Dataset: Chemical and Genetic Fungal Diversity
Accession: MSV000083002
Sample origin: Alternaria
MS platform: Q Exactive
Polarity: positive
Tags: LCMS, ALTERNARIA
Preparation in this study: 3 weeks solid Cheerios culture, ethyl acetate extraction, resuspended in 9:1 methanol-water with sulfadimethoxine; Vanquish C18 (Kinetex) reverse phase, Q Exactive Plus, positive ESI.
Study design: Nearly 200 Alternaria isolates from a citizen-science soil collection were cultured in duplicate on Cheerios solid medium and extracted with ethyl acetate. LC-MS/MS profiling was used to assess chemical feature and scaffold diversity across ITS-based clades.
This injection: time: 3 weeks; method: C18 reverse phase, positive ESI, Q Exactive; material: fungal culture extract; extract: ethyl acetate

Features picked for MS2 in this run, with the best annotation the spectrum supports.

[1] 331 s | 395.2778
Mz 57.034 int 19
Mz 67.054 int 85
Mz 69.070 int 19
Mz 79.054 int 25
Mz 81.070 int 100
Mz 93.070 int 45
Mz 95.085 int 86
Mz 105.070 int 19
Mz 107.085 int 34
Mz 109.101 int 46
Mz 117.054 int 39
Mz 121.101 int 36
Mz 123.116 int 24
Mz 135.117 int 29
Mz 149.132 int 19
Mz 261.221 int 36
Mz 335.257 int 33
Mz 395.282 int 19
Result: The ion is C23H39O5+.
Fragment ions: 395.282 precursor; 335.257 C21H35O3+ (C2H4O2 lost); 261.221 C18H29O+ (C5H10O4 lost); 149.132 C11H17+; 135.117 C10H15+; 123.116 C9H15+; 117.054 C5H9O3+; 109.101 C8H13+; 107.085 C8H11+; 105.070 C8H9+; 95.085 C7H11+; 93.070 C7H9+; 81.070 C6H9+; 79.054 C6H7+; 69.070 C5H9+; 67.054 C5H7+; 57.034 C3H5O+

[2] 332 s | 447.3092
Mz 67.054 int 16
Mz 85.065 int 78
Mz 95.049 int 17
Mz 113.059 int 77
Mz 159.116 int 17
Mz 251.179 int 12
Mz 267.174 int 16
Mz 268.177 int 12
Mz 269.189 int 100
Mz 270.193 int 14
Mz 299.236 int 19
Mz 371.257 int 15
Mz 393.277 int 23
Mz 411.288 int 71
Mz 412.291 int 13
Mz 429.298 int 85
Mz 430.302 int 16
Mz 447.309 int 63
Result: The ion is C27H43O5+.
Fragment ions: 447.309 precursor; 429.298 C27H41O4+ (H2O lost); 411.288 C27H39O3+ (2 H2O lost); 393.277 C27H37O2+ (3 H2O lost); 371.257 C24H35O3+ (C3H8O2 lost); 299.236 C21H31O+ (C6H12O4 lost); 269.189 C19H25O+ (C8H18O4 lost); 159.116 C12H15+; 113.059 C6H9O2+; 95.049 C6H7O+; 85.065 C5H9O+; 67.054 C5H7+

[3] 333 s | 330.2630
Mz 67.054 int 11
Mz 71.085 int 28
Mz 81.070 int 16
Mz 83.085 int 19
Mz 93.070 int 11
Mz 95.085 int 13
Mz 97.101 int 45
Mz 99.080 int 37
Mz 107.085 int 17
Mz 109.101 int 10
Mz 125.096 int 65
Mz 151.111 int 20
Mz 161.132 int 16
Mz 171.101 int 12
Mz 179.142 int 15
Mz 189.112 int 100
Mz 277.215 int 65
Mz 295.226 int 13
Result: The ion is C18H36NO4+.
Fragment ions: 295.226 C18H31O3+ (H2O + NH3 lost); 277.215 C18H29O2+ (2 H2O + NH3 lost); 189.112 C9H17O4+ (C9H19N lost); 179.142 C12H19O+ (C6H17NO3 lost); 171.101 C9H15O3+ (C9H21NO lost); 161.132 C12H17+ (C6H19NO4 lost); 151.111 C10H15O+ (C8H21NO3 lost); 125.096 C8H13O+; 109.101 C8H13+; 107.085 C8H11+; 99.080 C6H11O+; 97.101 C7H13+; 95.085 C7H11+; 93.070 C7H9+; 83.085 C6H11+; 81.070 C6H9+; 71.085 C5H11+; 67.054 C5H7+

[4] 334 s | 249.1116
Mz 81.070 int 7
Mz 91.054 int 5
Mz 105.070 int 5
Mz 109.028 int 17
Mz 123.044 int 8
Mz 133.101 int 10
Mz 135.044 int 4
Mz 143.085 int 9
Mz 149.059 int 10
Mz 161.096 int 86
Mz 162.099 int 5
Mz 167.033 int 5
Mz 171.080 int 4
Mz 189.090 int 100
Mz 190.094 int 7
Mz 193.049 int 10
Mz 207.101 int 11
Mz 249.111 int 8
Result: The ion is C14H17O4+.
Fragment ions: 249.111 precursor; 207.101 C12H15O3+ (C2H2O lost); 193.049 C10H9O4+ (C4H8 lost); 189.090 C12H13O2+ (C2H4O2 lost); 171.080 C12H11O+ (C2H6O3 lost); 167.033 C8H7O4+ (C6H10 lost); 161.096 C11H13O+ (C3H4O3 lost); 149.059 C9H9O2+ (C5H8O2 lost); 143.085 C11H11+ (C3H6O4 lost); 135.044 C8H7O2+ (C6H10O2 lost); 133.101 C10H13+ (C4H4O4 lost); 123.044 C7H7O2+ (C7H10O2 lost); 109.028 C6H5O2+ (C8H12O2 lost); 105.070 C8H9+ (C6H8O4 lost); 91.054 C7H7+ (C7H10O4 lost); 81.070 C6H9+ (C8H8O4 lost)

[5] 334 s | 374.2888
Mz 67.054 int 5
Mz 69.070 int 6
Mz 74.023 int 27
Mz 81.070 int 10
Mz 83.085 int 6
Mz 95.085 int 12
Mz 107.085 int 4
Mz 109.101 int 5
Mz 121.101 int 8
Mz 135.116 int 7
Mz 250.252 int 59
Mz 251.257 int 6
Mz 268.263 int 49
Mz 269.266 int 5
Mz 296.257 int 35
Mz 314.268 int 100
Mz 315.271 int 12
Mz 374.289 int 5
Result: C20H40NO5+; most likely C20H39NO5 as [M+H]+. No structure assigned. Likely class: Carboxylic acids and derivatives.
Fragment ions: 374.289 precursor; 314.268 C18H36NO3+ (C2H4O2 lost); 296.257 C18H34NO2+ (C2H6O3 lost); 268.263 C17H34NO+ (C3H6O4 lost); 250.252 C17H32N+ (C3H8O5 lost); 135.116 C10H15+; 109.101 C8H13+; 107.085 C8H11+; 95.085 C7H11+; 83.085 C6H11+; 81.070 C6H9+; 74.023 C2H4NO2+; 69.070 C5H9+; 67.054 C5H7+
Ranked candidates for C20H39NO5 [M+H]+: CCCCCCCCCCCCCC(CC(O)C(N)C(=O)O)OC(C)=O (in silico), p=0.12; not listed, p=0.88

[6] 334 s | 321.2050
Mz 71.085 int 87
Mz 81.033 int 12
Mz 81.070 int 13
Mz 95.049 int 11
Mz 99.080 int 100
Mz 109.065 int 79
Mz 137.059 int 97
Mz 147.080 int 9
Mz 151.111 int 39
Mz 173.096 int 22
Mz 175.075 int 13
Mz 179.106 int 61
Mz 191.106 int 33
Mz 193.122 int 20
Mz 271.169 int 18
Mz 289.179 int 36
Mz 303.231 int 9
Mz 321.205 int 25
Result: The ion is C19H29O4+.
Fragment ions: 321.205 precursor; 289.179 C18H25O3+ (CH4O lost); 271.169 C18H23O2+ (CH6O2 lost); 193.122 C12H17O2+ (C7H12O2 lost); 191.106 C12H15O2+ (C7H14O2 lost); 179.106 C11H15O2+ (C8H14O2 lost); 175.075 C11H11O2+ (C8H18O2 lost); 173.096 C12H13O+ (C7H16O3 lost); 151.111 C10H15O+ (C9H14O3 lost); 147.080 C10H11O+ (C9H18O3 lost); 137.059 C8H9O2+ (C11H20O2 lost); 109.065 C7H9O+; 99.080 C6H11O+; 95.049 C6H7O+; 81.070 C6H9+; 81.033 C5H5O+; 71.085 C5H11+

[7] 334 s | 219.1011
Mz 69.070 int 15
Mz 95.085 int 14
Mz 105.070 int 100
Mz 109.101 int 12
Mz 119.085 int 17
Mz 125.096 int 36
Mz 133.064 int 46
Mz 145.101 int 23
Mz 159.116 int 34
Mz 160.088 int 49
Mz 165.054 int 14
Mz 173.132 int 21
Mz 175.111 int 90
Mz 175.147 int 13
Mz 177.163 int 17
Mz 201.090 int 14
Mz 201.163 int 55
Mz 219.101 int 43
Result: The ion is C13H15O3+.
Fragment ions: 219.101 precursor; 201.090 C13H13O2+ (H2O lost); 175.111 C12H15O+ (CO2 lost); 165.054 C9H9O3+ (C4H6 lost); 160.088 C11H12O+•; 145.101 C11H13+ (C2H2O3 lost); 133.064 C9H9O+ (C4H6O2 lost); 119.085 C9H11+ (C4H4O3 lost); 105.070 C8H9+ (C5H6O3 lost); 95.085 C7H11+ (C6H4O3 lost); 69.070 C5H9+ (C8H6O3 lost)

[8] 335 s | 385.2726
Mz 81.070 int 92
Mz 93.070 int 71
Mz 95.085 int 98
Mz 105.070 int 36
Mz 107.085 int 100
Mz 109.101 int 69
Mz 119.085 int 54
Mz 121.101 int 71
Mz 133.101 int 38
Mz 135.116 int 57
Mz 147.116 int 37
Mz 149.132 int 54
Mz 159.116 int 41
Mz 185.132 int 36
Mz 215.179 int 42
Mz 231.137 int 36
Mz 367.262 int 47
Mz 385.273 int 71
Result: The ion is C25H37O3+.
Fragment ions: 385.273 precursor; 367.262 C25H35O2+ (H2O lost); 231.137 C15H19O2+ (C10H18O lost); 215.179 C16H23+ (C9H14O3 lost); 185.132 C14H17+; 159.116 C12H15+; 149.132 C11H17+; 147.116 C11H15+; 135.116 C10H15+; 133.101 C10H13+; 119.085 C9H11+; 109.101 C8H13+; 107.085 C8H11+; 105.070 C8H9+; 95.085 C7H11+; 93.070 C7H9+; 81.070 C6H9+

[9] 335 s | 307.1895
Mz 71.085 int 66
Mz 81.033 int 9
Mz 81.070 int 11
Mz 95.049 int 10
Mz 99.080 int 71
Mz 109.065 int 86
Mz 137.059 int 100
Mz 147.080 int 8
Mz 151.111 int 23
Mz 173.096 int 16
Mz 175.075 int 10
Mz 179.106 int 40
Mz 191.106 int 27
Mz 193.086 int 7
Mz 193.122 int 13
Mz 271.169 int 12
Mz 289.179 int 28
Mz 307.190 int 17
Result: The ion is C18H27O4+.
Fragment ions: 307.190 precursor; 289.179 C18H25O3+ (H2O lost); 271.169 C18H23O2+ (2 H2O lost); 193.122 C12H17O2+ (C6H10O2 lost); 193.086 C11H13O3+ (C7H14O lost); 191.106 C12H15O2+ (C6H12O2 lost); 179.106 C11H15O2+ (C7H12O2 lost); 175.075 C11H11O2+ (C7H16O2 lost); 173.096 C12H13O+ (C6H14O3 lost); 151.111 C10H15O+ (C8H12O3 lost); 147.080 C10H11O+ (C8H16O3 lost); 137.059 C8H9O2+ (C10H18O2 lost); 109.065 C7H9O+ (C11H18O3 lost); 99.080 C6H11O+; 95.049 C6H7O+; 81.070 C6H9+; 81.033 C5H5O+; 71.085 C5H11+

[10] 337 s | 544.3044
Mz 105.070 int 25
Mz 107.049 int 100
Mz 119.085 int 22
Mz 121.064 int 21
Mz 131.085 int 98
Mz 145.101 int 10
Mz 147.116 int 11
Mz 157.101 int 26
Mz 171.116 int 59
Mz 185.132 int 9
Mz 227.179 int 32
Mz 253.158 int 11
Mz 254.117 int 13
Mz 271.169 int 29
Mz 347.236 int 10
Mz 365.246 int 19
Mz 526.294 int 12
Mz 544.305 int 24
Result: The ion is C34H42NO5+.
Fragment ions: 544.305 precursor; 526.294 C34H40NO4+ (H2O lost); 365.246 C25H33O2+ (C9H9NO3 lost); 347.236 C25H31O+ (C9H11NO4 lost); 271.169 C18H23O2+; 254.117 C16H16NO2+; 253.158 C18H21O+; 227.179 C17H23+; 185.132 C14H17+; 171.116 C13H15+; 157.101 C12H13+; 147.116 C11H15+; 145.101 C11H13+; 131.085 C10H11+; 121.064 C8H9O+; 119.085 C9H11+; 107.049 C7H7O+; 105.070 C8H9+

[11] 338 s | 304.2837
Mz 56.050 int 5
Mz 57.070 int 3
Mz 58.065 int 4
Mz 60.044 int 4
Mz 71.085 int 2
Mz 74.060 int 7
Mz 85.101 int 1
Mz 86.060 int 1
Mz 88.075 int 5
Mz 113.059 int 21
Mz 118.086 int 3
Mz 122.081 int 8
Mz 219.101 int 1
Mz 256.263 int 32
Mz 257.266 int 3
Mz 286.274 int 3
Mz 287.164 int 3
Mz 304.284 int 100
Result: The ion is C17H38NO3+.
Fragment ions: 304.284 precursor; 286.274 C17H36NO2+ (H2O lost); 256.263 C16H34NO+ (CH4O2 lost); 122.081 C4H12NO3+ (C13H26 lost); 118.086 C5H12NO2+ (C12H26O lost); 113.059 C6H9O2+ (C11H29NO lost); 88.075 C4H10NO+; 86.060 C4H8NO+; 85.101 C6H13+; 74.060 C3H8NO+; 71.085 C5H11+; 60.044 C2H6NO+; 58.065 C3H8N+; 57.070 C4H9+; 56.050 C3H6N+

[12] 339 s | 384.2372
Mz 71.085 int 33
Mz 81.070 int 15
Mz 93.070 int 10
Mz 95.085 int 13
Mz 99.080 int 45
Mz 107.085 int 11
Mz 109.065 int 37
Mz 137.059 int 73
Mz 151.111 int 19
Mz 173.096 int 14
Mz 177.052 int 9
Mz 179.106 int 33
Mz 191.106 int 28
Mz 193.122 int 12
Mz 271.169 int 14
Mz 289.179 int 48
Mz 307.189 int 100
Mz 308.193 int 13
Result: C20H34NO6+; most likely C20H30O6 as [M+NH4]+. No structure assigned.
Fragment ions: 307.189 C18H27O4+ (C2H7NO2 lost); 289.179 C18H25O3+ (C2H9NO3 lost); 271.169 C18H23O2+ (C2H11NO4 lost); 193.122 C12H17O2+ (C8H17NO4 lost); 191.106 C12H15O2+ (C8H19NO4 lost); 179.106 C11H15O2+; 173.096 C12H13O+; 151.111 C10H15O+; 137.059 C8H9O2+; 109.065 C7H9O+; 107.085 C8H11+; 99.080 C6H11O+; 95.085 C7H11+; 93.070 C7H9+; 81.070 C6H9+; 71.085 C5H11+

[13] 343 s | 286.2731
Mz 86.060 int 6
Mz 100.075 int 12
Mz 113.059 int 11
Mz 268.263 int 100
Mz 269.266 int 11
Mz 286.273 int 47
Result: C17H36NO2+; most likely C17H35NO2 as [M+H]+. No structure assigned.
Fragment ions: 286.273 precursor; 268.263 C17H34NO+ (H2O lost); 113.059 C6H9O2+ (C11H27N lost); 100.075 C5H10NO+ (C12H26O lost); 86.060 C4H8NO+

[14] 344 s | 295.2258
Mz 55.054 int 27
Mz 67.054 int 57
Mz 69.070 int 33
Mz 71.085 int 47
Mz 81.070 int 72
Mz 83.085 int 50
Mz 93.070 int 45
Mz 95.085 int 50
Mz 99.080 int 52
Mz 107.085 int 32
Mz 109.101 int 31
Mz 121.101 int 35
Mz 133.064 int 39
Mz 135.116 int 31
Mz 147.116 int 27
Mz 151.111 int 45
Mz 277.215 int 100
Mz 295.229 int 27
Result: C18H31O3+; most likely C18H30O3 as [M+H]+. No structure assigned.
Fragment ions: 295.229 precursor; 277.215 C18H29O2+ (H2O lost); 151.111 C10H15O+ (C8H16O2 lost); 147.116 C11H15+ (C7H16O3 lost); 135.116 C10H15+ (C8H16O3 lost); 133.064 C9H9O+ (C9H22O2 lost); 109.101 C8H13+ (C10H18O3 lost); 107.085 C8H11+ (C10H20O3 lost); 99.080 C6H11O+ (C12H20O2 lost); 95.085 C7H11+; 93.070 C7H9+; 83.085 C6H11+; 81.070 C6H9+; 71.085 C5H11+; 69.070 C5H9+; 67.054 C5H7+; 55.054 C4H7+

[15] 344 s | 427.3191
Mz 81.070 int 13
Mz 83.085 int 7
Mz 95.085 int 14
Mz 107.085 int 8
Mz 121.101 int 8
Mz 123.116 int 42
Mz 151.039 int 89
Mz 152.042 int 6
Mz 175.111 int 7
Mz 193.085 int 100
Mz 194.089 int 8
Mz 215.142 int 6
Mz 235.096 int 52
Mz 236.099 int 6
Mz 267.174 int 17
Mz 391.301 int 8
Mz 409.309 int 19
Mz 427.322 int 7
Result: The ion is C28H43O3+. Likely class: Steroids and steroid derivatives.
Fragment ions: 427.322 precursor; 409.309 C28H41O2+ (H2O lost); 267.174 C19H23O+ (C9H20O2 lost); 215.142 C15H19O+; 193.085 C11H13O3+; 175.111 C12H15O+; 151.039 C8H7O3+; 123.116 C9H15+; 107.085 C8H11+; 95.085 C7H11+; 83.085 C6H11+; 81.070 C6H9+
Ranked candidates for C28H42O3 [M+H]+: C=C(C=CC(C)C1CCC2C1(C)CCC1C23C=CC2(CC(O)CCC12C)OO3)C(C)C, p=0.11; not listed, p=0.89

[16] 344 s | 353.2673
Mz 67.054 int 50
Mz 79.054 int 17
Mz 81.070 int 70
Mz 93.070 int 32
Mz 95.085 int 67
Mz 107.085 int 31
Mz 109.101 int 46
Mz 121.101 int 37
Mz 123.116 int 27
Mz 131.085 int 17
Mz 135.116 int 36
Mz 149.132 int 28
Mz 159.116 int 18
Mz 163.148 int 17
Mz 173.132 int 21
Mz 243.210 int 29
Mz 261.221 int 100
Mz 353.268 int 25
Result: The ion is C21H37O4+. Likely class: Fatty Acyls.
Fragment ions: 353.268 precursor; 261.221 C18H29O+ (C3H8O3 lost); 243.210 C18H27+ (C3H10O4 lost); 173.132 C13H17+ (C8H20O4 lost); 163.148 C12H19+ (C9H18O4 lost); 159.116 C12H15+ (C9H22O4 lost); 149.132 C11H17+; 135.116 C10H15+; 131.085 C10H11+; 123.116 C9H15+; 109.101 C8H13+; 107.085 C8H11+; 95.085 C7H11+; 93.070 C7H9+; 81.070 C6H9+; 79.054 C6H7+; 67.054 C5H7+

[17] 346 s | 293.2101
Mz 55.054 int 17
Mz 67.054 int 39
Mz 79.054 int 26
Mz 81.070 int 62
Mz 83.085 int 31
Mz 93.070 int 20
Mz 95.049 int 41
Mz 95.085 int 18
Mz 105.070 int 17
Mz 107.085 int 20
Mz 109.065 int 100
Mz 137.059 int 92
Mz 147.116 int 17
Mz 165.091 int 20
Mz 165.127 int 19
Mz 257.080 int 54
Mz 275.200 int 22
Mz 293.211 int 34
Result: The ion is C18H29O3+.
Fragment ions: 293.211 precursor; 275.200 C18H27O2+ (H2O lost); 165.127 C11H17O+ (C7H12O2 lost); 165.091 C10H13O2+ (C8H16O lost); 147.116 C11H15+ (C7H14O3 lost); 137.059 C8H9O2+ (C10H20O lost); 109.065 C7H9O+ (C11H20O2 lost); 107.085 C8H11+ (C10H18O3 lost); 105.070 C8H9+ (C10H20O3 lost); 95.085 C7H11+ (C11H18O3 lost); 95.049 C6H7O+ (C12H22O2 lost); 93.070 C7H9+; 83.085 C6H11+; 81.070 C6H9+; 79.054 C6H7+; 67.054 C5H7+; 55.054 C4H7+

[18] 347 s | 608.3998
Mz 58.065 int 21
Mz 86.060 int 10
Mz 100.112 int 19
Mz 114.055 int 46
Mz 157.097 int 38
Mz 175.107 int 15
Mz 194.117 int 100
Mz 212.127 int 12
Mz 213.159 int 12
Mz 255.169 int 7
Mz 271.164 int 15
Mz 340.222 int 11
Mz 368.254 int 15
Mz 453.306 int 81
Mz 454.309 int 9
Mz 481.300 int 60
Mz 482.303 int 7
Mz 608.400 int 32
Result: C31H54N5O7+; most likely C31H53N5O7 as [M+H]+. No structure assigned. Likely class: Peptidomimetics.
Fragment ions: 608.400 precursor; 481.300 C24H41N4O6+ (C7H13NO lost); 453.306 C23H41N4O5+ (C8H13NO2 lost); 368.254 C19H34N3O4+; 340.222 C17H30N3O4+; 271.164 C13H23N2O4+; 255.169 C13H23N2O3+; 213.159 C11H21N2O2+; 212.127 C11H18NO3+; 194.117 C11H16NO2+; 175.107 C7H15N2O3+; 157.097 C7H13N2O2+; 114.055 C5H8NO2+; 100.112 C6H14N+; 86.060 C4H8NO+; 58.065 C3H8N+
Ranked candidates for C31H53N5O7 [M+H]+: CCC(C)C1NC(=O)C2CCCN2C(=O)C(C(C)CC)OC(=O)CCNC(=O)C(C)N(C)C(=O)C(C(C)CC)N(C)C1=O, p=0.07; CCC(C)C1N=C(O)C2CCCN2C(=O)C(CC(C)C)OC(=O)CCN=C(O)C(C)N(C)C(=O)C(C(C)CC)N(C)C1=O, p=0.06; not listed, p=0.87

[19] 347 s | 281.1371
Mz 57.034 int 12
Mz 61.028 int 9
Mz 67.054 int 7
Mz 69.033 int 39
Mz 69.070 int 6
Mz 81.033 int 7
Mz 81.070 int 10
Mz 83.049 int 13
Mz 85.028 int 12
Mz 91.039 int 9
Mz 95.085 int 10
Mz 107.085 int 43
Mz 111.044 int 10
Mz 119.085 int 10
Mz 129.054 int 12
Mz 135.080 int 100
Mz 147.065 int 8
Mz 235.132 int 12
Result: The ion is C15H21O5+.
Fragment ions: 235.132 C14H19O3+ (CH2O2 lost); 147.065 C6H11O4+ (C9H10O lost); 135.080 C9H11O+ (C6H10O4 lost); 129.054 C6H9O3+ (C9H12O2 lost); 119.085 C9H11+ (C6H10O5 lost); 111.044 C6H7O2+ (C9H14O3 lost); 107.085 C8H11+ (C7H10O5 lost); 95.085 C7H11+ (C8H10O5 lost); 91.039 C3H7O3+ (C12H14O2 lost); 85.028 C4H5O2+ (C11H16O3 lost); 83.049 C5H7O+ (C10H14O4 lost); 81.070 C6H9+; 81.033 C5H5O+; 69.070 C5H9+; 69.033 C4H5O+; 67.054 C5H7+; 61.028 C2H5O2+; 57.034 C3H5O+
Ranked candidates for C15H22O6 [M+H-H2O]+: Cc1ccc(C2OC(CO)C(O)C(C(O)CO)O2)cc1C, p=0.27; Cc1ccc(C2OCC(O)C(C(O)C(O)CO)O2)cc1C, p=0.09; Cc1ccc(C2OCC(O)C(C(O)C(O)CO)O2)c(C)c1, p=0.07; not listed, p=0.57

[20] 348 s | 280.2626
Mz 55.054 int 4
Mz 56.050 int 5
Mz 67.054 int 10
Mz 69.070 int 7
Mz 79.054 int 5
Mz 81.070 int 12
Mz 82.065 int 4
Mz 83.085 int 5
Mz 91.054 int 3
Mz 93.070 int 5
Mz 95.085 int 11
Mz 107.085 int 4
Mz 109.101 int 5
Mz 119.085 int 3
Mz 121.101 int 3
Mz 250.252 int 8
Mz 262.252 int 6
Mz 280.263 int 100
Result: The ion is C18H34NO+.
Fragment ions: 280.263 precursor; 262.252 C18H32N+ (H2O lost); 250.252 C17H32N+ (CH2O lost); 119.085 C9H11+ (C9H23NO lost); 109.101 C8H13+ (C10H21NO lost); 107.085 C8H11+ (C10H23NO lost); 95.085 C7H11+ (C11H23NO lost); 93.070 C7H9+ (C11H25NO lost); 91.054 C7H7+ (C11H27NO lost); 83.085 C6H11+ (C12H23NO lost); 82.065 C5H8N+ (C13H26O lost); 81.070 C6H9+ (C12H25NO lost); 79.054 C6H7+; 69.070 C5H9+; 67.054 C5H7+; 56.050 C3H6N+; 55.054 C4H7+

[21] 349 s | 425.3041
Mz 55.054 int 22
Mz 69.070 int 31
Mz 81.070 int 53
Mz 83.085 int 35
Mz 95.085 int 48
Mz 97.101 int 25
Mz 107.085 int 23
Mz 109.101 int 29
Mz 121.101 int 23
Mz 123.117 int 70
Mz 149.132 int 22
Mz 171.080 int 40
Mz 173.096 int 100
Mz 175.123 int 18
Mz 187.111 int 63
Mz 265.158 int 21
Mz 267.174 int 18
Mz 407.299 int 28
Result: The ion is C28H41O3+.
Fragment ions: 267.174 C19H23O+ (C9H18O2 lost); 265.158 C19H21O+ (C9H20O2 lost); 187.111 C13H15O+; 173.096 C12H13O+; 171.080 C12H11O+; 149.132 C11H17+; 123.117 C9H15+; 109.101 C8H13+; 107.085 C8H11+; 97.101 C7H13+; 95.085 C7H11+; 83.085 C6H11+; 81.070 C6H9+; 69.070 C5H9+; 55.054 C4H7+

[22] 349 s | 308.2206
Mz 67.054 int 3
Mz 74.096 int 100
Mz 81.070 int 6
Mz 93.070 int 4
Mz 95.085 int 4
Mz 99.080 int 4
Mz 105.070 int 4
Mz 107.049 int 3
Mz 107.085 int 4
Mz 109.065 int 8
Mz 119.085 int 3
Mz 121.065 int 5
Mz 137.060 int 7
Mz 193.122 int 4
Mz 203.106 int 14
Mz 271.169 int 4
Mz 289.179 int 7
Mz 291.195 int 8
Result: The ion is C18H30NO3+.
Fragment ions: 291.195 C18H27O3+ (NH3 lost); 137.060 C8H9O2+ (C10H21NO lost); 121.065 C8H9O+ (C10H21NO2 lost); 109.065 C7H9O+ (C11H21NO2 lost); 95.085 C7H11+; 93.070 C7H9+; 81.070 C6H9+

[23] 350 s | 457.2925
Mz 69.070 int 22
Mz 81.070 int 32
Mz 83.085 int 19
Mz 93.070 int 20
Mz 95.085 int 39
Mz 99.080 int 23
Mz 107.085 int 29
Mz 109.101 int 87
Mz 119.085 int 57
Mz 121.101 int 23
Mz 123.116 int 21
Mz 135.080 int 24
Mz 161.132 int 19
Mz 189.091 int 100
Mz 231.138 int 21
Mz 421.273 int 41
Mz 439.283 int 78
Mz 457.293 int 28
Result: The ion is C28H41O5+.
Fragment ions: 457.293 precursor; 439.283 C28H39O4+ (H2O lost); 421.273 C28H37O3+ (2 H2O lost); 231.138 C15H19O2+; 189.091 C12H13O2+; 161.132 C12H17+; 135.080 C9H11O+; 123.116 C9H15+; 119.085 C9H11+; 109.101 C8H13+; 107.085 C8H11+; 99.080 C6H11O+; 95.085 C7H11+; 93.070 C7H9+; 83.085 C6H11+; 81.070 C6H9+; 69.070 C5H9+

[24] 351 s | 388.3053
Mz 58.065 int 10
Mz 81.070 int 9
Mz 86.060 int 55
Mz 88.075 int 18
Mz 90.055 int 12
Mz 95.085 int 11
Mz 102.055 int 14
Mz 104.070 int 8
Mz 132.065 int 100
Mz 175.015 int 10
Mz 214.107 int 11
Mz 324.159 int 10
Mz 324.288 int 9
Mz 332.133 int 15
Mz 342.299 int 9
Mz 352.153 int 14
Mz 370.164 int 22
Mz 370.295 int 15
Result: Unknown.

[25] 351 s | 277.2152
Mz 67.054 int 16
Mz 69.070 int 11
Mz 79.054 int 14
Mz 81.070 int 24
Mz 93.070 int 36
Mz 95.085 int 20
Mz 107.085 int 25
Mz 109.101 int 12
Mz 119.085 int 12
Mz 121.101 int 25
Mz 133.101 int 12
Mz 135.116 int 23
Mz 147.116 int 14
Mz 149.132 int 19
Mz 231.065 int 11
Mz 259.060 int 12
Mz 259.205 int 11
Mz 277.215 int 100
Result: The ion is C18H29O2+.
Fragment ions: 277.215 precursor; 259.205 C18H27O+ (H2O lost); 149.132 C11H17+ (C7H12O2 lost); 147.116 C11H15+ (C7H14O2 lost); 135.116 C10H15+ (C8H14O2 lost); 133.101 C10H13+ (C8H16O2 lost); 119.085 C9H11+ (C9H18O2 lost); 109.101 C8H13+ (C10H16O2 lost); 107.085 C8H11+ (C10H18O2 lost); 95.085 C7H11+ (C11H18O2 lost); 93.070 C7H9+ (C11H20O2 lost); 81.070 C6H9+ (C12H20O2 lost); 79.054 C6H7+ (C12H22O2 lost); 69.070 C5H9+; 67.054 C5H7+

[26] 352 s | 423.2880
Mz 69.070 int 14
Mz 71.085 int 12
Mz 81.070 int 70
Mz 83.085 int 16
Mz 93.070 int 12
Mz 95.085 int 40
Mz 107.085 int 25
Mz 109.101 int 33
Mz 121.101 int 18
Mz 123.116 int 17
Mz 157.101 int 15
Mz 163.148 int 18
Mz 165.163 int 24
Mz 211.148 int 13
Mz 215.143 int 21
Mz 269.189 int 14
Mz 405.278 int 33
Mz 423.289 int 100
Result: The ion is C28H39O3+.
Fragment ions: 423.289 precursor; 405.278 C28H37O2+ (H2O lost); 269.189 C19H25O+ (C9H14O2 lost); 215.143 C15H19O+; 211.148 C16H19+; 165.163 C12H21+; 163.148 C12H19+; 157.101 C12H13+; 123.116 C9H15+; 109.101 C8H13+; 107.085 C8H11+; 95.085 C7H11+; 93.070 C7H9+; 83.085 C6H11+; 81.070 C6H9+; 71.085 C5H11+; 69.070 C5H9+

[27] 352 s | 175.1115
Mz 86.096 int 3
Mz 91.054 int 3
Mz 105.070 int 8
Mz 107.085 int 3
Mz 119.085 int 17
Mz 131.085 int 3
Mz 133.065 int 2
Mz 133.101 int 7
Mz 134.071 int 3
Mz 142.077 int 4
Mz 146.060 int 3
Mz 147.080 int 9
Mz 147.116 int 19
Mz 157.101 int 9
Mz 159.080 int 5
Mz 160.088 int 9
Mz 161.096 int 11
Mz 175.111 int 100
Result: Precursor ion composition C12H15O+; no structure assigned.
Fragment ions: 175.111 precursor; 161.096 C11H13O+ (CH2 lost); 160.088 C11H12O+•; 159.080 C11H11O+ (CH4 lost); 157.101 C12H13+ (H2O lost); 147.116 C11H15+ (CO lost); 147.080 C10H11O+ (C2H4 lost); 142.077 C11H10+•; 133.101 C10H13+ (C2H2O lost); 133.065 C9H9O+ (C3H6 lost); 131.085 C10H11+ (C2H4O lost); 119.085 C9H11+ (C3H4O lost); 107.085 C8H11+ (C4H4O lost); 105.070 C8H9+ (C4H6O lost); 91.054 C7H7+ (C5H8O lost)

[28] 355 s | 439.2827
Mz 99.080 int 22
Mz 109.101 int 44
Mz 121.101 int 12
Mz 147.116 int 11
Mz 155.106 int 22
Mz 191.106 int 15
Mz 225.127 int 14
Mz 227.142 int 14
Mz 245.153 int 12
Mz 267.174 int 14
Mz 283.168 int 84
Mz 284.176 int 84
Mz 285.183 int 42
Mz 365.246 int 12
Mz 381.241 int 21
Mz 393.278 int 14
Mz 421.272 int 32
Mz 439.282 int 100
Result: The ion is C28H39O4+.
Fragment ions: 439.282 precursor; 421.272 C28H37O3+ (H2O lost); 393.278 C27H37O2+ (CH2O2 lost); 381.241 C25H33O3+ (C3H6O lost); 365.246 C25H33O2+ (C3H6O2 lost); 285.183 C19H25O2+ (C9H14O2 lost); 284.176 C19H24O2+•; 283.168 C19H23O2+ (C9H16O2 lost); 267.174 C19H23O+ (C9H16O3 lost); 245.153 C16H21O2+ (C12H18O2 lost); 227.142 C16H19O+; 225.127 C16H17O+; 191.106 C12H15O2+; 155.106 C9H15O2+; 147.116 C11H15+; 109.101 C8H13+; 99.080 C6H11O+

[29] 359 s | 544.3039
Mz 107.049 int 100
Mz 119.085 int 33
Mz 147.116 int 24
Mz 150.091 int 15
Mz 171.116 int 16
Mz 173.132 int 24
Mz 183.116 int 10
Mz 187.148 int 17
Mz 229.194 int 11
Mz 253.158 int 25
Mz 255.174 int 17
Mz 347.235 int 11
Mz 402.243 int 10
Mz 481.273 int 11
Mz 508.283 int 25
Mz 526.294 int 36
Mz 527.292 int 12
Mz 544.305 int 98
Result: The ion is C34H42NO5+.
Fragment ions: 544.305 precursor; 526.294 C34H40NO4+ (H2O lost); 508.283 C34H38NO3+ (2 H2O lost); 481.273 C33H37O3+ (CH5NO2 lost); 402.243 C27H32NO2+ (C7H10O3 lost); 347.235 C25H31O+ (C9H11NO4 lost); 255.174 C18H23O+; 253.158 C18H21O+; 229.194 C17H25+; 187.148 C14H19+; 183.116 C14H15+; 173.132 C13H17+; 171.116 C13H15+; 150.091 C9H12NO+; 147.116 C11H15+; 119.085 C9H11+; 107.049 C7H7O+
